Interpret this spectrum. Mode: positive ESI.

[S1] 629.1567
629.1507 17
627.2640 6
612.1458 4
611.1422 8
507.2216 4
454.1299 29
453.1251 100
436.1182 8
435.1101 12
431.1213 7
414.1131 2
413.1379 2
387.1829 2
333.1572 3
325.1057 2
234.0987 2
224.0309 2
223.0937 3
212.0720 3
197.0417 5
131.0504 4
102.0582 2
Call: Level 4: C25H29FN4O12S | [M+H]+. Retention 349 s.
Fragment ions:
- 629.1507 C25H30FN4O12S+ precursor
- 611.1422 C25H28FN4O11S+ loss of H2O
- 197.0417 C10H10FOS+

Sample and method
Organism: Homo sapiens
Instrument: maXis
Preparation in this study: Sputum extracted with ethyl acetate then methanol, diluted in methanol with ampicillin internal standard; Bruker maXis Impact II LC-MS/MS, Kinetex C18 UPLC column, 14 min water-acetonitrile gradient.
Clinical group: cystic fibrosis
Material: sputum
Method: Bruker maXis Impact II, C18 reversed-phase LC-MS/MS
Extract: ethyl acetate and methanol
Dataset: Longitudinal CF Sputum Samples
Accession: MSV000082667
